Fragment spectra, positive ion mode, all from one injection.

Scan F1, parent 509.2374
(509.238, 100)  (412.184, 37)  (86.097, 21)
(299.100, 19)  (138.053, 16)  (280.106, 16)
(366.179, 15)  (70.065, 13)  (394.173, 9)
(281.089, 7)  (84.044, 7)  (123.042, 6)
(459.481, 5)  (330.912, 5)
C25H34N4NaO6+; most likely C25H34N4O6 as [M+Na]+. No structure assigned. Confidence 0.95. It comes off at 3.7 min.
Peak formulas, by exact mass: 70.065 C4H8N+ | 84.044 C4H6NO+ | 86.097 C5H12N+ | 123.042 C5H8NaO2+ | 138.053 C5H9NNaO2+ | 280.106 C14H15N3NaO2+ | 281.089 C11H13N4O5+ | 299.100 C14H16N2NaO4+ | 366.179 C19H25N3NaO3+ | 394.173 C20H25N3NaO4+ | 412.184 C20H27N3NaO5+ (C5H7NO lost) | 509.238 C25H34N4NaO6+ (precursor)

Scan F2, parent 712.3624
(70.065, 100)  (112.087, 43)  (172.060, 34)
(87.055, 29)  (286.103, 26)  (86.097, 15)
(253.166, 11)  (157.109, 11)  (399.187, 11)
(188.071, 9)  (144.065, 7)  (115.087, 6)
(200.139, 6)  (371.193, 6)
Ion C39H47FN7O5+; neutral C39H46FN7O5, RDBE 20; structure open. It comes off at 3.7 min.
Peak formulas, by exact mass: 70.065 C4H8N+ | 86.097 C5H12N+ | 87.055 C3H7N2O+ | 112.087 C5H10N3+ | 115.087 C5H11N2O+ | 144.065 C6H10NO3+ | 157.109 C6H13N4O+ | 172.060 C7H10NO4+ | 200.139 C9H18N3O2+ | 253.166 C12H21N4O2+ | 286.103 C20H13FN+ | 371.193 C25H24FN2+

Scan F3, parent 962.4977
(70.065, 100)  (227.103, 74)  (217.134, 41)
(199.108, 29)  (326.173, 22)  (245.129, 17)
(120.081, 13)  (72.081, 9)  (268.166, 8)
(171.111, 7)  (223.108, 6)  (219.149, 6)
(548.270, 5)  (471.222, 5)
C48H68N9O12+; most likely C48H67N9O12 as [M+H]+. No structure assigned. Confidence 0.91. It comes off at 3.8 min.
Peak formulas, by exact mass: 70.065 C4H8N+ | 72.081 C4H10N+ | 120.081 C8H10N+ | 199.108 C9H15N2O3+ | 217.134 C13H17N2O+ | 219.149 C13H19N2O+ | 223.108 C11H15N2O3+ | 227.103 C10H15N2O4+ | 245.129 C14H17N2O2+ | 268.166 C13H22N3O3+ | 326.173 C16H20N7O+ | 471.222 C23H35O10+
Ranked candidates for C48H67N9O12 [M+H]+: CC(NC(=O)C(N)C(C)C)C(=O)N1CCCC1C(=O)NC(Cc1ccccc1)C(=O)N1CCCC1C(=O)NC(CCC(=O)O)C(=O)NC(C(=O)NC(Cc1ccccc1)C(=O)NCC(=O)O)C(C)C (in silico) (0.10) | not listed (0.90)

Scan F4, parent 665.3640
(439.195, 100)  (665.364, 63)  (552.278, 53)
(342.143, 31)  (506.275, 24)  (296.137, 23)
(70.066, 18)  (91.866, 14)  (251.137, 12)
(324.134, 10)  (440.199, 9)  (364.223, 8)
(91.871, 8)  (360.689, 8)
C33H50N6NaO7+; most likely C33H50N6O7 as [M+Na]+. No structure assigned. Confidence 0.98. It comes off at 3.8 min.
Peak formulas, by exact mass: 70.066 C4H8N+ | 251.137 C11H20N2NaO3+ | 296.137 C15H19N3NaO2+ | 324.134 C18H18N3O3+ | 342.143 C16H21N3NaO4+ | 364.223 C19H30N3O4+ | 552.278 C27H39N5NaO6+ | 665.364 C33H50N6NaO7+ (precursor)
Ranked candidates for C33H50N6O7 [M+Na]+: CCC(C)C(NC(=O)C1CCCN1C(=O)C(Cc1ccccc1)NC(=O)C1CCCN1C(=O)CN)C(=O)NC(CC(C)C)C(=O)O (0.06) | CCC(C)C(NC(=O)C(NC(=O)C1CCCN1C(=O)C(Cc1ccccc1)NC(=O)C1CCCN1C(=O)CN)C(C)CC)C(=O)O (0.04) | not listed (0.90)

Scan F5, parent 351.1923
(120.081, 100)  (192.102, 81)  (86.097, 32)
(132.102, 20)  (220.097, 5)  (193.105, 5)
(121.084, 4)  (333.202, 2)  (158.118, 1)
C18H27N2O5+; most likely C18H26N2O5 as [M+H]+. No structure assigned. Confidence 1.00. It comes off at 3.8 min.
Peak formulas, by exact mass: 86.097 C5H12N+ | 120.081 C8H10N+ | 132.102 C6H14NO2+ | 192.102 C11H14NO2+ | 220.097 C12H14NO3+

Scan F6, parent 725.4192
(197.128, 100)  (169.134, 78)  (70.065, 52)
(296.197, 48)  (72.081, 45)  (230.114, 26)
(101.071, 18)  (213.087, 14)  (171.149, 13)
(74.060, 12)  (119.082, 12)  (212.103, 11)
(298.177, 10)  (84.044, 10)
C33H57N8O10+; most likely C33H56N8O10 as [M+H]+. No structure assigned. Confidence 0.93. It comes off at 4.0 min.
Peak formulas, by exact mass: 70.065 C4H8N+ | 72.081 C4H10N+ | 74.060 C3H8NO+ | 84.044 C4H6NO+ | 101.071 C4H9N2O+ | 119.082 C4H11N2O2+ | 169.134 C9H17N2O+ | 171.149 C9H19N2O+ | 197.128 C10H17N2O2+ | 212.103 C9H14N3O3+ | 213.087 C9H13N2O4+ | 230.114 C9H16N3O4+ | 296.197 C15H26N3O3+

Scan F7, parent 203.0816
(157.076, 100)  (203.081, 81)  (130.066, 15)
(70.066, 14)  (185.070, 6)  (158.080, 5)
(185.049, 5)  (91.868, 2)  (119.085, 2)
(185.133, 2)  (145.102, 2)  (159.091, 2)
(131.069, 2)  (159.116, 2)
Ion formula C11H11N2O2+; adduct and structure open. Confidence 1.00. It comes off at 4.1 min.
Peak formulas, by exact mass: 130.066 C9H8N+ (C2H3NO2 lost) | 157.076 C10H9N2+ (CH2O2 lost) | 185.070 C11H9N2O+ (H2O lost) | 203.081 C11H11N2O2+ (precursor)
Ranked candidates for C11H10N2O2 [M+H]+: Imino-tryptophan, N=C(Cc1c[nH]c2ccccc12)C(=O)O (0.11) | not listed (0.89)

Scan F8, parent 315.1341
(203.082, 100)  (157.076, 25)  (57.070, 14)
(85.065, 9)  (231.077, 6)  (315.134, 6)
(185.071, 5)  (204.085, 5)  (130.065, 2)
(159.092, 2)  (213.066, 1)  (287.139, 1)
C17H19N2O4+; most likely C17H18N2O4 as [M+H]+. No structure assigned. Confidence 0.71. It comes off at 4.1 min.
Peak formulas, by exact mass: 57.070 C4H9+ | 85.065 C5H9O+ | 157.076 C10H9N2+ | 185.071 C11H9N2O+ | 203.082 C11H11N2O2+ | 231.077 C12H11N2O3+ (C5H8O lost) | 315.134 C17H19N2O4+ (precursor)

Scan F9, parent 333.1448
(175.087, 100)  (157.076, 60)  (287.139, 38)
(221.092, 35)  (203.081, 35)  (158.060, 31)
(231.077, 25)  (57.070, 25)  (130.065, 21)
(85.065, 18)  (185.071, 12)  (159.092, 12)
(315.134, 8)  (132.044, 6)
C17H21N2O5+; most likely C17H20N2O5 as [M+H]+. No structure assigned. Confidence 0.89. It comes off at 4.1 min.
Peak formulas, by exact mass: 57.070 C4H9+ | 85.065 C5H9O+ | 130.065 C9H8N+ | 132.044 C8H6NO+ | 157.076 C10H9N2+ | 158.060 C10H8NO+ | 159.092 C10H11N2+ | 175.087 C10H11N2O+ | 185.071 C11H9N2O+ | 203.081 C11H11N2O2+ | 221.092 C11H13N2O3+ | 231.077 C12H11N2O3+ | 287.139 C16H19N2O3+ (CH2O2 lost) | 315.134 C17H19N2O4+ (H2O lost)

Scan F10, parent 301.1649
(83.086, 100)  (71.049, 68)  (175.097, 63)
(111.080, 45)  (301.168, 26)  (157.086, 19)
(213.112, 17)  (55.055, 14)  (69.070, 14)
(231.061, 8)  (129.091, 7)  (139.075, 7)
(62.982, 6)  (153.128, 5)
Ion formula probably C15H25O6+. Confidence 0.51. It comes off at 4.2 min.
Peak formulas, by exact mass: 55.055 C4H7+ | 69.070 C5H9+ | 71.049 C4H7O+ | 83.086 C6H11+ | 111.080 C7H11O+ | 129.091 C7H13O2+ | 139.075 C8H11O2+ | 153.128 C10H17O+ | 157.086 C8H13O3+ | 175.097 C8H15O4+ | 213.112 C11H17O4+ (C4H8O2 lost) | 301.168 C15H25O6+ (precursor)

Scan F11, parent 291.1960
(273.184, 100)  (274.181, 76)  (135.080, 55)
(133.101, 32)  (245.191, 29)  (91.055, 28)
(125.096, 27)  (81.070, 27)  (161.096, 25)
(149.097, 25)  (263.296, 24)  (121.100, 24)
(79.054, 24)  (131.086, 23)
Ion formula C18H27O3+; adduct and structure open. Confidence 1.00. It comes off at 4.2 min.
Peak formulas, by exact mass: 79.054 C6H7+ | 81.070 C6H9+ | 91.055 C7H7+ | 121.100 C9H13+ | 125.096 C8H13O+ | 131.086 C10H11+ | 133.101 C10H13+ | 135.080 C9H11O+ | 149.097 C10H13O+ | 161.096 C11H13O+ | 273.184 C18H25O2+ (H2O lost)

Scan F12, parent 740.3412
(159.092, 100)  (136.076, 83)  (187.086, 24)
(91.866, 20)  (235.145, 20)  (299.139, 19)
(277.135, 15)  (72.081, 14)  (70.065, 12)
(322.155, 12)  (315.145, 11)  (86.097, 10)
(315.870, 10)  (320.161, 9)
Ion formula C39H46N7O8+; adduct and structure open. Confidence 0.98. It comes off at 4.3 min.
Peak formulas, by exact mass: 70.065 C4H8N+ | 72.081 C4H10N+ | 86.097 C5H12N+ | 136.076 C8H10NO+ | 159.092 C10H11N2+ | 187.086 C11H11N2O+ | 235.145 C13H19N2O2+ | 299.139 C17H19N2O3+ | 322.155 C19H20N3O2+

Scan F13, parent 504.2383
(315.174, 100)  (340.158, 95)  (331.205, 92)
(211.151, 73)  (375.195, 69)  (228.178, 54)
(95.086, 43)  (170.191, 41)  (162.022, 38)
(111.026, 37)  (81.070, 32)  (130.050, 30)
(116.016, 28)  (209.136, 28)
C22H38N3O8S+; most likely C22H37N3O8S as [M+H]+. No structure assigned. Class: Carboxylic acids and derivatives. Confidence 0.95. It comes off at 4.4 min.
Peak formulas, by exact mass: 81.070 C6H9+ | 95.086 C7H11+ | 111.026 C6H7S+ | 116.016 C4H6NOS+ | 130.050 C5H8NO3+ | 162.022 C5H8NO3S+ | 170.191 C11H24N+ | 209.136 C13H21S+ | 211.151 C13H23S+ | 228.178 C13H26NS+ | 315.174 C15H27N2O3S+ | 331.205 C16H31N2O3S+ | 340.158 C17H26NO4S+ | 375.195 C17H31N2O5S+

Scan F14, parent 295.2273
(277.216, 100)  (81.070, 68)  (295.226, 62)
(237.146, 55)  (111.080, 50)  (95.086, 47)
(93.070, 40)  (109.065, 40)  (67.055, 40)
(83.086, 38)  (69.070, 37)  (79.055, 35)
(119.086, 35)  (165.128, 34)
Ion formula C18H31O3+; adduct and structure open. Confidence 1.00. It comes off at 4.4 min.
Peak formulas, by exact mass: 67.055 C5H7+ | 69.070 C5H9+ | 79.055 C6H7+ | 81.070 C6H9+ | 83.086 C6H11+ | 93.070 C7H9+ | 95.086 C7H11+ | 109.065 C7H9O+ | 111.080 C7H11O+ | 119.086 C9H11+ | 165.128 C11H17O+ | 277.216 C18H29O2+ (H2O lost) | 295.226 C18H31O3+ (precursor)

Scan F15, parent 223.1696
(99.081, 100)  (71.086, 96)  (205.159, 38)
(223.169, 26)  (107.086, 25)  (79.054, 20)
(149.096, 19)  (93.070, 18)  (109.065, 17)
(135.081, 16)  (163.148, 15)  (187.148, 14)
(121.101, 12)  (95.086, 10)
Ion formula C14H23O2+; adduct and structure open. Confidence 0.99. It comes off at 4.4 min.
Peak formulas, by exact mass: 71.086 C5H11+ | 79.054 C6H7+ | 93.070 C7H9+ | 95.086 C7H11+ | 99.081 C6H11O+ | 107.086 C8H11+ | 109.065 C7H9O+ | 121.101 C9H13+ | 135.081 C9H11O+ (C5H12O lost) | 149.096 C10H13O+ (C4H10O lost) | 163.148 C12H19+ (C2H4O2 lost) | 187.148 C14H19+ (2 H2O lost) | 205.159 C14H21O+ (H2O lost) | 223.169 C14H23O2+ (precursor)

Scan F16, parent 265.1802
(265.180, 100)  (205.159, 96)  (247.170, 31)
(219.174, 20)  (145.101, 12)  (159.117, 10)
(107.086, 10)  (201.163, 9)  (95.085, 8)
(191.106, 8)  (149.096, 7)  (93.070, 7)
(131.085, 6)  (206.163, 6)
Ion formula C16H25O3+; adduct and structure open. Confidence 1.00. It comes off at 4.4 min.
Peak formulas, by exact mass: 93.070 C7H9+ | 95.085 C7H11+ | 107.086 C8H11+ | 131.085 C10H11+ | 145.101 C11H13+ | 149.096 C10H13O+ | 159.117 C12H15+ | 191.106 C12H15O2+ (C4H10O lost) | 201.163 C15H21+ (CH2O2 + H2O lost) | 205.159 C14H21O+ (C2H4O2 lost) | 219.174 C15H23O+ (CH2O2 lost) | 247.170 C16H23O2+ (H2O lost) | 265.180 C16H25O3+ (precursor)

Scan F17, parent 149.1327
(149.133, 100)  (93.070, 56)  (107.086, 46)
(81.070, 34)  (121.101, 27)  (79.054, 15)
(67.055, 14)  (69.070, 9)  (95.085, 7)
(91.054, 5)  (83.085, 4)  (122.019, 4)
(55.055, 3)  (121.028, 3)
Ion formula C11H17+; adduct and structure open. Confidence 1.00. It comes off at 4.4 min.
Peak formulas, by exact mass: 55.055 C4H7+ (C7H10 lost) | 67.055 C5H7+ (C6H10 lost) | 69.070 C5H9+ (C6H8 lost) | 79.054 C6H7+ (C5H10 lost) | 81.070 C6H9+ (C5H8 lost) | 83.085 C6H11+ (C5H6 lost) | 91.054 C7H7+ (C4H10 lost) | 93.070 C7H9+ (C4H8 lost) | 95.085 C7H11+ (C4H6 lost) | 107.086 C8H11+ (C3H6 lost) | 121.101 C9H13+ (C2H4 lost) | 149.133 C11H17+ (precursor)

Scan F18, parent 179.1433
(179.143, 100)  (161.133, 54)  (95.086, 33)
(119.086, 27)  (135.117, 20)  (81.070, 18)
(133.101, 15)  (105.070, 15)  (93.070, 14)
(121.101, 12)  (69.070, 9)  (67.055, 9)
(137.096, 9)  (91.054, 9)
Level 3: related to the [M+H-2H2O]+ ion of 12-Hydroxy lauric acid, O=C(O)CCCCCCCCCCCO, with -H2 (-2.0157 Da). Ion formula C12H19O+. Treat the relationship as a lead only. It comes off at 4.5 min.
Peak formulas, by exact mass: 67.055 C5H7+ | 69.070 C5H9+ | 81.070 C6H9+ (C6H10O lost) | 91.054 C7H7+ (C5H12O lost) | 93.070 C7H9+ (C5H10O lost) | 95.086 C7H11+ (C5H8O lost) | 105.070 C8H9+ (C4H10O lost) | 119.086 C9H11+ (C3H8O lost) | 121.101 C9H13+ (C3H6O lost) | 133.101 C10H13+ (C2H6O lost) | 135.117 C10H15+ (C2H4O lost) | 137.096 C9H13O+ (C3H6 lost) | 161.133 C12H17+ (H2O lost) | 179.143 C12H19O+ (precursor)

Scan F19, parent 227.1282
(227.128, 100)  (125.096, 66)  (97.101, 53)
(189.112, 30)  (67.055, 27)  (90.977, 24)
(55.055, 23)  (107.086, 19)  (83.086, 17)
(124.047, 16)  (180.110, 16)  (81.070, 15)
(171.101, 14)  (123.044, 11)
Ion formula C12H19O4+; adduct and structure open. Confidence 0.99. It comes off at 4.5 min.
Peak formulas, by exact mass: 55.055 C4H7+ | 67.055 C5H7+ | 81.070 C6H9+ | 83.086 C6H11+ | 97.101 C7H13+ | 107.086 C8H11+ | 123.044 C7H7O2+ | 125.096 C8H13O+ | 171.101 C9H15O3+ (C3H4O lost) | 189.112 C9H17O4+ (C3H2 lost) | 227.128 C12H19O4+ (precursor)

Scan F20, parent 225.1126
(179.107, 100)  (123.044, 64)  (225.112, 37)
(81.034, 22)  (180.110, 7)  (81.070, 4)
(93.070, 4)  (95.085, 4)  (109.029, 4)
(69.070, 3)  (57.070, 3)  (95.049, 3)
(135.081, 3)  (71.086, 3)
C12H17O4+; most likely C12H16O4 as [M+H]+. No structure assigned. Confidence 0.99. It comes off at 4.5 min.
Peak formulas, by exact mass: 81.034 C5H5O+ | 81.070 C6H9+ | 93.070 C7H9+ | 123.044 C7H7O2+ | 179.107 C11H15O2+ (CH2O2 lost) | 225.112 C12H17O4+ (precursor)

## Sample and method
Species: Pseudomonas psychrophila
Mass spectrometer: Q Exactive
Study design: Extracts of Pseudomonas psychrophila isolates from cheese were profiled by untargeted LC-MS/MS. Some cultures were grown with added iron (3 mM Fe), alongside blanks and standard mixes.
Preparation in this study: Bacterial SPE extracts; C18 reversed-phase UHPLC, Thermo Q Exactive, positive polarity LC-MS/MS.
Sample: method: C18 RP, positive, Q Exactive
Project: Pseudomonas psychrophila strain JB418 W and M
Keywords: bacteria, cheese culture
